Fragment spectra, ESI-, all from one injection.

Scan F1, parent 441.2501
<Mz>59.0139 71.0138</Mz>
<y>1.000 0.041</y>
<annotation>"C2H3O2-" "C3H3O2-"</annotation>
Which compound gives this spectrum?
Ion C23H37O8-, likely [M-H]- of C23H38O8; structure open. Energy setting: 27.5.

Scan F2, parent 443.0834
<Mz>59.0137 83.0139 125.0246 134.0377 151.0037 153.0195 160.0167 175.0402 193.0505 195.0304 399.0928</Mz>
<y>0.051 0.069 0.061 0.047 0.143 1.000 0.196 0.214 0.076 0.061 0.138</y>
<annotation>"C2H3O2-" "C4H3O2-" "C6H5O3-" "" "" "C7H5O4-" "" "C10H7O3-" "C10H9O4-" "C9H7O5-" "C17H19O11- loss of CO2"</annotation>
Annotation?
Ion formula probably C18H19O13-. Energy setting: 27.5.

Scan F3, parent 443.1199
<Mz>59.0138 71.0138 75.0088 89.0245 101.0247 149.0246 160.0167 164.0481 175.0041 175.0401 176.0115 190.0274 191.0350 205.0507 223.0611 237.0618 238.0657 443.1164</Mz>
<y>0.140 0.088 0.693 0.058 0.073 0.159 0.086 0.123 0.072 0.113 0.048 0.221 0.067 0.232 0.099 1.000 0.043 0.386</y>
<annotation>"C2H3O2-" "C3H3O2-" "C2H3O3-" "C3H5O3-" "C4H5O3-" "C8H5O3-" "" "C9H8O3-•" "" "C10H7O3-" "" "C10H6O4-•" "C10H7O4-" "C11H9O4-" "C11H11O5-" "C8H13O8-" "" "precursor"</annotation>
Identity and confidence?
Composition C19H23O12-; not identified further. Energy setting: 27.5.

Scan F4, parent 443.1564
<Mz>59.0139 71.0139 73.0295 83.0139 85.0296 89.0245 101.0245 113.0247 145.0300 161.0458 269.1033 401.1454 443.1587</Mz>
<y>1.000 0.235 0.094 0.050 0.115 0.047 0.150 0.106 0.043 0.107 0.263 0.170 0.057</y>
<annotation>"C2H3O2-" "C3H3O2-" "C3H5O2-" "C4H3O2-" "C4H5O2-" "C3H5O3-" "C4H5O3-" "C5H5O3-" "C9H5O2-" "C6H9O5-" "C13H17O6-" "C18H25O10- loss of C2H2O" "precursor"</annotation>
What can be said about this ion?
Ion C20H27O11-, likely [M-H]- of C20H28O11; structure open. Class: Organooxygen compounds. Energy setting: 27.5.

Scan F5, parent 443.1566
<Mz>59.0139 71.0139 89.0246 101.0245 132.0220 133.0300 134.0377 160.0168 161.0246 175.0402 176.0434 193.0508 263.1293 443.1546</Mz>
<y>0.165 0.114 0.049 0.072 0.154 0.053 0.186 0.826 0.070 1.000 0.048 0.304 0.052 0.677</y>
<annotation>"C2H3O2-" "C3H3O2-" "C3H5O3-" "C4H5O3-" "" "C8H5O2-" "C8H6O2-•" "" "C9H5O3-" "C10H7O3-" "" "C10H9O4-" "C15H19O4-" "precursor"</annotation>
Which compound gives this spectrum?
Ion C20H27O11-, likely [M-H]- of C20H28O11; structure open. Energy setting: 27.5.

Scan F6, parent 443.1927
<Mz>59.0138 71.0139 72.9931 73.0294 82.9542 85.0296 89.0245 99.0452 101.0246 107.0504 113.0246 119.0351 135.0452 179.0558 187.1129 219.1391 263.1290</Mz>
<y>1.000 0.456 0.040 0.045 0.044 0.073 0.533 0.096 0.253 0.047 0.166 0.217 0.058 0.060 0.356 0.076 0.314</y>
<annotation>"C2H3O2-" "C3H3O2-" "C2HO3-" "C3H5O2-" "" "C4H5O2-" "C3H5O3-" "C5H7O2-" "C4H5O3-" "C7H7O-" "C5H5O3-" "C4H7O4-" "C8H7O2-" "C6H11O6-" "C13H15O-" "C14H19O2-" "C15H19O4-"</annotation>
Identity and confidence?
Ion C21H31O10-, likely [M-H]- of C21H32O10; structure open. Energy setting: 27.5.

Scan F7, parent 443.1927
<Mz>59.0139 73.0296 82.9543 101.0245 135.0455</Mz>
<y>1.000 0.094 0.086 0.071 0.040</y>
<annotation>"C2H3O2-" "C3H5O2-" "" "C4H5O3-" "C8H7O2-"</annotation>
What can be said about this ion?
Composition C21H31O10-; not identified further. Energy setting: 27.5.

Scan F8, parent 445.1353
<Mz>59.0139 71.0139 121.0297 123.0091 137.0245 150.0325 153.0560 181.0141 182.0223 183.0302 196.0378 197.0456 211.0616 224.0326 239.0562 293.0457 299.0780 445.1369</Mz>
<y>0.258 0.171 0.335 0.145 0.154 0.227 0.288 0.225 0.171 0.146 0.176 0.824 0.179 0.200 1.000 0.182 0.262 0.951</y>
<annotation>"C2H3O2-" "C3H3O2-" "C7H5O2-" "" "C7H5O3-" "" "C8H9O3-" "C8H5O5-" "C8H6O5-•" "C8H7O5-" "C9H8O5-•" "C9H9O5-" "C10H11O5-" "C10H8O6-•" "C11H11O6-" "" "C13H15O8-" "precursor"</annotation>
Identity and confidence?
C19H26O12, [M-H]-: COc1cc(C(=O)OCC2OC(OC(C)(C)C(=O)O)C(O)C(O)C2O)cc(OC)c1O or an isomer (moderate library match). Compound class: Phenylpropanoids and polyketides > Tannins. Energy setting: 27.5.

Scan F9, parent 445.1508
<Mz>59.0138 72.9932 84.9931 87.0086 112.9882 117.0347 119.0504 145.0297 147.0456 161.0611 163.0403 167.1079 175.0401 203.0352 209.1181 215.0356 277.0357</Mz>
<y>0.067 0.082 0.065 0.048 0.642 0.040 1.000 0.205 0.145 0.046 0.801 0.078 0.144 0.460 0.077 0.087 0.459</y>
<annotation>"C2H3O2-" "C2HO3-" "C3HO3-" "C3H3O3-" "C4HO4-" "C8H5O-" "C8H7O-" "C9H5O2-" "C9H7O2-" "C10H9O2-" "C9H7O3-" "C10H15O2-" "C10H7O3-" "C11H7O4-" "C12H17O3-" "C12H7O4-" "C13H9O7-"</annotation>
Which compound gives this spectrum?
Ion C23H25O9-, likely [M-H]- of C23H26O9; structure open. Energy setting: 27.5.

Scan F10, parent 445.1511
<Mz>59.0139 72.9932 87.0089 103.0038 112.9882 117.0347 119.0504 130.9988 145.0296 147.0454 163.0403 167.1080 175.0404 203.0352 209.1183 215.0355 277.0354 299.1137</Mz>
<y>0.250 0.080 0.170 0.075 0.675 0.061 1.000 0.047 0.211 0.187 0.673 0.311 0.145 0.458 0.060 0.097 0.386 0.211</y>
<annotation>"C2H3O2-" "C2HO3-" "C3H3O3-" "C3H3O4-" "C4HO4-" "C8H5O-" "C8H7O-" "C4H3O5-" "C9H5O2-" "C9H7O2-" "C9H7O3-" "C10H15O2-" "C10H7O3-" "C11H7O4-" "C12H17O3-" "C12H7O4-" "C13H9O7-" "C14H19O7-"</annotation>
Annotation?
Composition C23H25O9-; not identified further. Energy setting: 27.5.

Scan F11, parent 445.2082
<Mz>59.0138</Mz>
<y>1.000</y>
<annotation>"C2H3O2-"</annotation>
Annotation?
Composition C21H33O10-; not identified further. Class: Fatty Acyls. Energy setting: 27.5.

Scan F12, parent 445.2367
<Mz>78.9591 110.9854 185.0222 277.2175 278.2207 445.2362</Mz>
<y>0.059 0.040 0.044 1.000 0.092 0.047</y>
<annotation>"O3P-" "CH4O4P-" "C4H10O6P-" "C18H29O2-" "" "precursor"</annotation>
What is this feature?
Ion C22H38O7P-, likely [M-H]- of C22H39O7P; structure open. Class: Glycerophospholipids. Energy setting: 27.5.
Chance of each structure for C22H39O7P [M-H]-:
CCC=CCC=CCC=CCCCCCCCC(=O)OCC(O)COP(=O)(O)OC (in silico) 0.13
CCC=CCC=CCC=CCCCCCCCC(=O)OC(CO)COP(=O)(O)OC (in silico) 0.04
none of these 0.83

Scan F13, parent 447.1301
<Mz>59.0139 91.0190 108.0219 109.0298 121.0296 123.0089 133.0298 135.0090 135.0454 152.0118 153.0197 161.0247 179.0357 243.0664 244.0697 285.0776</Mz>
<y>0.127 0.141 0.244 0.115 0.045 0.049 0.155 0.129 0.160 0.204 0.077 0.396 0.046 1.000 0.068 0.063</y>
<annotation>"C2H3O2-" "" "C6H4O2-•" "C6H5O2-" "C7H5O2-" "" "C8H5O2-" "" "C8H7O2-" "C7H4O4-•" "C7H5O4-" "C9H5O3-" "C9H7O4-" "C14H11O4-" "" "C16H13O5-"</annotation>
Identity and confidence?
Ion C22H23O10-, likely [M-H]- of C22H24O10; structure open. Energy setting: 27.5.

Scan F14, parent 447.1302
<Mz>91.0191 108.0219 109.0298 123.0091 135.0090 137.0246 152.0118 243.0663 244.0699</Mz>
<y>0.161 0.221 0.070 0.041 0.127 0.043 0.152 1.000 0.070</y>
<annotation>"" "C6H4O2-•" "C6H5O2-" "" "" "C7H5O3-" "C7H4O4-•" "C14H11O4-" ""</annotation>
Which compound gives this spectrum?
Ion C22H23O10-, likely [M-H]- of C22H24O10; structure open. Energy setting: 27.5.

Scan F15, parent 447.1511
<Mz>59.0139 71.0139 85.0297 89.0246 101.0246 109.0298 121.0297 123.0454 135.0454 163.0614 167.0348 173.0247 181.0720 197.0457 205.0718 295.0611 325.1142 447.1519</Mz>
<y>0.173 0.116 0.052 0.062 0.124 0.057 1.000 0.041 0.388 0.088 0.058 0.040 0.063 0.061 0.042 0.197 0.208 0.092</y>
<annotation>"C2H3O2-" "C3H3O2-" "C4H5O2-" "C3H5O3-" "C4H5O3-" "C6H5O2-" "C7H5O2-" "C7H7O2-" "C8H7O2-" "C6H11O5-" "C8H7O4-" "" "C6H13O6-" "C9H9O5-" "C8H13O6-" "" "C12H21O10-" "precursor"</annotation>
What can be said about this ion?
Composition C19H27O12-; not identified further. Class: Fatty Acyls. Energy setting: 27.5.

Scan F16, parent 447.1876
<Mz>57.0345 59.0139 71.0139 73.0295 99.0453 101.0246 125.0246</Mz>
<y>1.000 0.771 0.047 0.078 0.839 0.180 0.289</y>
<annotation>"C3H5O-" "C2H3O2-" "C3H3O2-" "C3H5O2-" "C5H7O2-" "C4H5O3-" "C6H5O3-"</annotation>
What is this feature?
Ion C20H31O11-, likely [M-H]- of C20H32O11; structure open. Energy setting: 27.5.

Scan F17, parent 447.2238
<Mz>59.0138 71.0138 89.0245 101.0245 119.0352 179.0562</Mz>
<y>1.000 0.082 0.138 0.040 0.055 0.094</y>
<annotation>"C2H3O2-" "C3H3O2-" "C3H5O3-" "C4H5O3-" "C4H7O4-" "C6H11O6-"</annotation>
Best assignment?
Composition C21H35O10-; not identified further. Class: Prenol lipids. Energy setting: 27.5.

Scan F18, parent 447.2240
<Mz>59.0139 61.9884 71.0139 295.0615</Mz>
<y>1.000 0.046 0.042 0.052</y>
<annotation>"C2H3O2-" "" "C3H3O2-" ""</annotation>
What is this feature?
Composition C21H35O10-; not identified further. Class: Prenol lipids. Energy setting: 27.5.

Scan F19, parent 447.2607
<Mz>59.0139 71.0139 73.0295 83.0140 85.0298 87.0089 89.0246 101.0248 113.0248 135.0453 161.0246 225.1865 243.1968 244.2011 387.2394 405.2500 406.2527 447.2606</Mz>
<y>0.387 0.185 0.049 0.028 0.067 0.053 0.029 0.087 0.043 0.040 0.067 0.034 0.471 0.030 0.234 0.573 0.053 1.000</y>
<annotation>"C2H3O2-" "C3H3O2-" "C3H5O2-" "C4H3O2-" "C4H5O2-" "C3H3O3-" "C3H5O3-" "C4H5O3-" "C5H5O3-" "C8H7O2-" "C9H5O3-" "C14H25O2-" "C14H27O3-" "" "C20H35O7- loss of C2H4O2" "C20H37O8- loss of C2H2O" "" "precursor"</annotation>
Annotation?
Composition C22H39O9-; not identified further. Energy setting: 27.5.

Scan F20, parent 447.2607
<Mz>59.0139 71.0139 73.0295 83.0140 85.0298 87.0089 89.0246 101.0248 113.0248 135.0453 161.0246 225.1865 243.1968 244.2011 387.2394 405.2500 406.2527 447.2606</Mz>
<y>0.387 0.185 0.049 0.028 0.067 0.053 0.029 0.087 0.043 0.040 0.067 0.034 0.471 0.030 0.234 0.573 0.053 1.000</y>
<annotation>"C2H3O2-" "C3H3O2-" "C3H5O2-" "C4H3O2-" "C4H5O2-" "C3H3O3-" "C3H5O3-" "C4H5O3-" "C5H5O3-" "C8H7O2-" "C9H5O3-" "C14H25O2-" "C14H27O3-" "" "C20H35O7- loss of C2H4O2" "C20H37O8- loss of C2H2O" "" "precursor"</annotation>
Identity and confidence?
Composition C22H39O9-; not identified further. Energy setting: 27.5.

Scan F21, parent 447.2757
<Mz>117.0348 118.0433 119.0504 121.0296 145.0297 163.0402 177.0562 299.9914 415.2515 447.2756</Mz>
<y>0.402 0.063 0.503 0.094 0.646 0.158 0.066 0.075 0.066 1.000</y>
<annotation>"C8H5O-" "" "C8H7O-" "C7H5O2-" "C9H5O2-" "C9H7O3-" "C10H9O3-" "" "" "precursor"</annotation>
What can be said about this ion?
Ion C26H39O6-, likely [M-H]- of C26H40O6; structure open. Energy setting: 27.5.

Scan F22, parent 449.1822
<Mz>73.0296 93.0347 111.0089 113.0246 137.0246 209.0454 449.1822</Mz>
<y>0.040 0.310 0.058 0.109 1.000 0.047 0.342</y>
<annotation>"C3H5O2-" "C6H5O-" "C5H3O3-" "C5H5O3-" "C7H5O3-" "C10H9O5-" "precursor"</annotation>
What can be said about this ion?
Ion C23H29O9-, likely [M-H]- of C23H30O9; structure open. Energy setting: 27.5.

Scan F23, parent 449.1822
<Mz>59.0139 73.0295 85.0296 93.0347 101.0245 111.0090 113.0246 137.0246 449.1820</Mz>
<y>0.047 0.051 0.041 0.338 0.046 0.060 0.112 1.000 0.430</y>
<annotation>"C2H3O2-" "C3H5O2-" "C4H5O2-" "C6H5O-" "C4H5O3-" "C5H3O3-" "C5H5O3-" "C7H5O3-" "precursor"</annotation>
Identity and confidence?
Ion C23H29O9-, likely [M-H]- of C23H30O9; structure open. Energy setting: 27.5.

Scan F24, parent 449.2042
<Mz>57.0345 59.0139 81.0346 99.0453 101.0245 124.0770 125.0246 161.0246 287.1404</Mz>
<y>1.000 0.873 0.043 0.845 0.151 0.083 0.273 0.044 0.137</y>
<annotation>"C3H5O-" "C2H3O2-" "C5H5O-" "C5H7O2-" "C4H5O3-" "" "C6H5O3-" "C9H5O3-" ""</annotation>
What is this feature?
Ion C20H33O11-, likely [M-H]- of C20H34O11; structure open. Energy setting: 27.5.

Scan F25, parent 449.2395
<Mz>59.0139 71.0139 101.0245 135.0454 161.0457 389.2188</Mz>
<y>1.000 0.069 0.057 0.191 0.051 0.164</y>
<annotation>"C2H3O2-" "C3H3O2-" "C4H5O3-" "C8H7O2-" "C6H9O5-" "C19H33O8- loss of C2H4O2"</annotation>
Identity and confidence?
Composition C21H37O10-; not identified further. Energy setting: 27.5.
Chance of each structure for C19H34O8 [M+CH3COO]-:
7-Megastigmene-3,6,9-triol 9-glucoside, CC(C=CC1(O)C(C)CC(O)CC1(C)C)OC1OC(CO)C(O)C(O)C1O 0.09
Rehmaionoside B, CC(O)C=CC1(O)C(C)(C)CCCC1(C)OC1OC(CO)C(O)C(O)C1O 0.04
none of these 0.87

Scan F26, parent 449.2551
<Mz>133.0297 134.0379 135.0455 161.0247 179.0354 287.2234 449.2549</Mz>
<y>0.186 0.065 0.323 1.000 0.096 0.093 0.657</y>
<annotation>"C8H5O2-" "" "C8H7O2-" "C9H5O3-" "C9H7O4-" "C16H31O4-" "precursor"</annotation>
Annotation?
Ion C25H37O7-, likely [M-H]- of C25H38O7; structure open. Class: Cinnamic acids and derivatives. Energy setting: 27.5.

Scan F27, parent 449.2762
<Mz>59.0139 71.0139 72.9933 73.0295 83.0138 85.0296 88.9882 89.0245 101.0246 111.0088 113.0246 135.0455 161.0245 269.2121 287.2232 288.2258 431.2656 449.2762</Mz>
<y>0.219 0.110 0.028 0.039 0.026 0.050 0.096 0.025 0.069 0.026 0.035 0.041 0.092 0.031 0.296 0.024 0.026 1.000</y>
<annotation>"C2H3O2-" "C3H3O2-" "C2HO3-" "C3H5O2-" "C4H3O2-" "C4H5O2-" "C2HO4-" "C3H5O3-" "C4H5O3-" "C5H3O3-" "C5H5O3-" "C8H7O2-" "C9H5O3-" "C16H29O3-" "C16H31O4-" "" "C22H39O8- loss of H2O" "precursor"</annotation>
Which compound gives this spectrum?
Ion C22H41O9-, likely [M-H]- of C22H42O9; structure open. Energy setting: 27.5.
Chance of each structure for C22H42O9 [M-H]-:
O=C(O)CCCCCCCCCCCCCC(O)COC1OC(CO)C(O)C(O)C1O (in silico) 0.05
O=C(O)CCCCCCCCC(O)CCCCCCOC1OC(CO)C(O)C(O)C1O (in silico) 0.03
O=C(O)CCCCCCC(O)CCCCCCCCOC1OC(CO)C(O)C(O)C1O (in silico) 0.03
O=C(O)CCCCCCCC(O)CCCCCCCOC1OC(CO)C(O)C(O)C1O (in silico) 0.03
none of these 0.86

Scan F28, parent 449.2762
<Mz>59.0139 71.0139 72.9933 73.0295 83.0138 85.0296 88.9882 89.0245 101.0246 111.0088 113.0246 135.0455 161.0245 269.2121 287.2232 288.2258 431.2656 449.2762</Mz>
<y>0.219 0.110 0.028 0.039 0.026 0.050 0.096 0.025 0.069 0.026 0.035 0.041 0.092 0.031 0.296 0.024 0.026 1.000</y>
<annotation>"C2H3O2-" "C3H3O2-" "C2HO3-" "C3H5O2-" "C4H3O2-" "C4H5O2-" "C2HO4-" "C3H5O3-" "C4H5O3-" "C5H3O3-" "C5H5O3-" "C8H7O2-" "C9H5O3-" "C16H29O3-" "C16H31O4-" "" "C22H39O8- loss of H2O" "precursor"</annotation>
What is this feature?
Ion C22H41O9-, likely [M-H]- of C22H42O9; structure open. Energy setting: 27.5.
Chance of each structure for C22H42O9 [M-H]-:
O=C(O)CCCCCCCCCCCCCC(O)COC1OC(CO)C(O)C(O)C1O (in silico) 0.05
O=C(O)CCCCCCCCC(O)CCCCCCOC1OC(CO)C(O)C(O)C1O (in silico) 0.03
O=C(O)CCCCCCC(O)CCCCCCCCOC1OC(CO)C(O)C(O)C1O (in silico) 0.03
O=C(O)CCCCCCCC(O)CCCCCCCOC1OC(CO)C(O)C(O)C1O (in silico) 0.03
none of these 0.86

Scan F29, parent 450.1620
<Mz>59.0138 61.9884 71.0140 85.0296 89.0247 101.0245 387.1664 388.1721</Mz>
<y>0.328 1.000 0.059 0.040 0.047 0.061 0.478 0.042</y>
<annotation>"C2H3O2-" "" "C3H3O2-" "C4H5O2-" "C3H5O3-" "C4H5O3-" "" ""</annotation>
Best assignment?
Formula only (level 4): ion C18H28NO12-; adduct uncertain. Energy setting: 27.5.
